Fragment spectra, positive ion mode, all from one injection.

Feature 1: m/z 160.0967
80.0501 246 C5H6N+ loss of C2H8O3
81.0705 220 C6H9+ loss of CH5NO3
82.0657 46 C5H8N+ loss of C2H6O3
96.0812 51 C6H10N+ loss of CH2O2 + H2O
114.0746 88
124.0758 602 C7H10NO+ loss of 2 H2O
142.0863 142 C7H12NO2+ loss of H2O
160.0967 999 C7H14NO3+ precursor
Interpretation: Likely formula C7H13NO3 ([M+H]+, ion C7H14NO3+). RT = 1.1 min

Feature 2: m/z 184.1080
81.0453 249 C4H5N2+
95.0608 105 C5H7N2+ loss of C3H7NO2
107.0607 397 C6H7N2+ loss of C2H7NO2
124.0871 211 C6H10N3+ loss of C2H4O2
125.0711 319 C6H9N2O+ loss of C2H5NO
142.0975 59 C6H12N3O+ loss of C2H2O
166.0975 999 C8H12N3O+ loss of H2O
184.1083 189 C8H14N3O2+ precursor
Interpretation: Likely formula C8H13N3O2 ([M+H]+, ion C8H14N3O2+). RT = 1.1 min.
Chance of each structure for C8H13N3O2 [M+H]+: N-[(2S)-1-hydroxy-3-(1H-imidazol-5-yl)propan-2-yl]acetamide, CC(=O)NC(CO)Cc1c[nH]cn1 (in silico) (0.21) | not listed (0.79)

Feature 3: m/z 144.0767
70.0658 48 C4H8N+ loss of CH2N2O2
82.0657 115
86.0606 392 C4H8NO+ loss of CH2N2O
87.0446 999 C4H7O2+ loss of CH3N3
87.0638 246
99.0557 44 C4H7N2O+ loss of CH3NO
100.0761 174
110.0603 55
111.0444 55
118.0654 158
128.0195 96
128.0709 160
128.0820 316
129.0858 64
Interpretation: Ion formula C5H10N3O2+; adduct and structure open. RT = 1.1 min.
Chance of each structure for C5H9N3O2 [M+H]+: 3-azidopropyl acetate, CC(=O)OCCCN=[N+]=[N-] (0.13) | not listed (0.87)

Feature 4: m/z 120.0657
74.0607 999 C3H8NO+ loss of CH2O2
84.0449 45 C4H6NO+ loss of 2 H2O
102.0554 267 C4H8NO2+ loss of H2O
120.0655 60 C4H10NO3+ precursor
Interpretation: Ion formula C4H10NO3+; adduct and structure open. Class: Carboxylic acids and derivatives. Possibly formed in the source. RT = 1.1 min

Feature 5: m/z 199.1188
85.0766 90 C4H9N2+
109.0763 98 C6H9N2+ loss of C2H6N2O2
110.0716 504 C5H8N3+ loss of C3H7NO2
121.0762 183 C7H9N2+ loss of CH6N2O2
126.0902 47
127.0979 197 C5H11N4+ loss of C3H4O2
139.0866 459 C7H11N2O+ loss of CH4N2O
151.0979 113 C7H11N4+ loss of CH4O2
157.0972 67 C7H13N2O2+ loss of CH2N2
163.0978 403 C8H11N4+ loss of 2 H2O
169.1086 69 C7H13N4O+ loss of CH2O
181.1084 687 C8H13N4O+ loss of H2O
182.0922 61 C8H12N3O2+ loss of NH3
199.1191 999 C8H15N4O2+ precursor
Interpretation: Ion formula C8H15N4O2+; adduct and structure open. RT = 1.1 min

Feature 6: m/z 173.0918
70.0658 999 C4H8N+
72.0815 158 C4H10N+
74.0607 61 C3H8NO+ loss of C4H5NO2
84.0450 87 C4H6NO+ loss of C3H7NO2
84.0813 79 C5H10N+ loss of C2H3NO3
113.0712 114 C5H9N2O+ loss of C2H4O2
114.0552 44 C5H8NO2+ loss of C2H5NO
127.0867 87 C6H11N2O+ loss of CH2O2
128.0343 56 C5H6NO3+ loss of C2H7N
128.0707 62 C6H10NO2+ loss of CH3NO
130.0499 45 C5H8NO3+ loss of C2H5N
130.0864 40 C6H12NO2+ loss of HNCO
173.0920 470 C7H13N2O3+ precursor
Interpretation: Ion formula C7H13N2O3+; adduct and structure open. RT = 1.1 min

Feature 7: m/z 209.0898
70.0658 974 C4H8N+
86.0970 999 C5H12N+
87.0446 181 C4H7O2+
95.0609 256 C5H7N2+
98.0605 357 C5H8NO+
114.0917 128 C6H12NO+ loss of C2H2NNaO2
123.0555 83 C6H7N2O+ loss of C2H7NaO2
125.0712 97 C6H9N2O+ loss of C2H5NaO2
136.0869 86
138.1278 183
152.0456 88
154.0737 78
155.1543 85
183.1491 270
Interpretation: Ion formula C8H14N2NaO3+; adduct and structure open. This ion alone may not settle the call. RT = 1.1 min

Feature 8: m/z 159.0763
70.0658 184
72.0451 77 C3H6NO+ loss of C3H5NO2
83.0609 174 C4H7N2+ loss of C2H4O3
84.0450 77 C4H6NO+ loss of C2H5NO2
113.0712 743 C5H9N2O+ loss of CH2O2
117.0660 48 C4H9N2O2+ loss of C2H2O
159.0764 999 C6H11N2O3+ precursor
Interpretation: Putatively 5-hydroxyectoine (C6H10N2O3, [M+H]+): CC1=NC(C(=O)O)C(O)CN1. Compound class: Organic acids and derivatives > Carboxylic acids and derivatives. RT = 1.2 min

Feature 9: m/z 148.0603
84.0449 999 C4H6NO+ loss of CH2O2 + H2O
102.0553 262 C4H8NO2+ loss of CH2O2
130.0499 205 C5H8NO3+ loss of H2O
148.0603 44 C5H10NO4+ precursor
Interpretation: C5H9NO4, seen as [M+H]+; assigned to glutamic acid, NC(CCC(=O)O)C(=O)O. Class: Carboxylic acids and derivatives. RT = 1.2 min.
Chance of each structure for C5H9NO4 [M+H]+: glutamic acid, NC(CCC(=O)O)C(=O)O (0.94) | not listed (0.06)

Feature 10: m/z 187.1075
70.0658 820 C4H8N+
82.0657 233 C5H8N+
84.0813 477 C5H10N+
99.0921 118 C5H11N2+ loss of C3H4O3
100.0761 207 C5H10NO+ loss of C3H5NO2
114.0552 458 C5H8NO2+ loss of C3H7NO
114.0915 92 C6H12NO+ loss of C2H3NO2
116.0708 184 C5H10NO2+ loss of C3H5NO
127.0867 446 C6H11N2O+ loss of C2H4O2
128.0707 999 C6H10NO2+ loss of C2H5NO
141.1021 181 C7H13N2O+ loss of CH2O2
145.0971 232 C6H13N2O2+ loss of C2H2O
170.0811 172 C8H12NO3+ loss of NH3
187.1076 238 C8H15N2O3+ precursor
Interpretation: Ion formula C8H15N2O3+; adduct and structure open. Class: Carboxylic acids and derivatives. RT = 1.2 min

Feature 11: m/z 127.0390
70.0657 97
71.0498 87 C4H7O+ loss of C2O2
81.0340 870 C5H5O+ loss of CH2O2
82.0656 42
83.0133 66 C4H3O2+ loss of C2H4O
85.0289 54 C4H5O2+ loss of C2H2O
85.0514 330
97.0288 122 C5H5O2+ loss of CH2O
99.0444 137 C5H7O2+ loss of CO
99.0920 54
109.0287 999 C6H5O2+ loss of H2O
109.0480 185
109.0762 55
127.0392 392 C6H7O3+ precursor
Interpretation: Ion formula C6H7O3+; adduct and structure open. RT = 1.2 min

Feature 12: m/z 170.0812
82.0657 55 C5H8N+ loss of C3H4O3
106.0654 140 C7H8N+ loss of CH2O2 + H2O
108.0447 88 C6H6NO+ loss of C2H6O2
109.0524 56
110.0602 102 C6H8NO+ loss of C2H4O2
110.0715 57
122.0602 242 C7H8NO+ loss of CH4O2
124.0758 77 C7H10NO+ loss of CH2O2
128.0706 63 C6H10NO2+ loss of C2H2O
134.0600 999 C8H8NO+ loss of 2 H2O
142.0723 62
152.0704 949 C8H10NO2+ loss of H2O
170.0809 978 C8H12NO3+ precursor
Interpretation: Ion formula C8H12NO3+; adduct and structure open. May be an in-source fragment of scan 10. RT = 1.2 min

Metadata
Source: Streptomyces sp. 11-1-2
Instrument: Q Exactive
Study design: Streptomyces sp. 11-1-2, a potato scab pathogen, was cultured on two nutrient-rich agar media to profile its specialized metabolites, including the phytotoxins nigericin and geldanamycin. Extracts from strain cultures were compared with medium-only controls.
Genotype: wild type
Strain: 11-1-2
Medium: yeast extract-malt extract-starch agar
Time: 14 days
Material: agar culture ethyl acetate extract
Project: Metabolomics of plant pathogen Streptomyces sp. 11-1-2
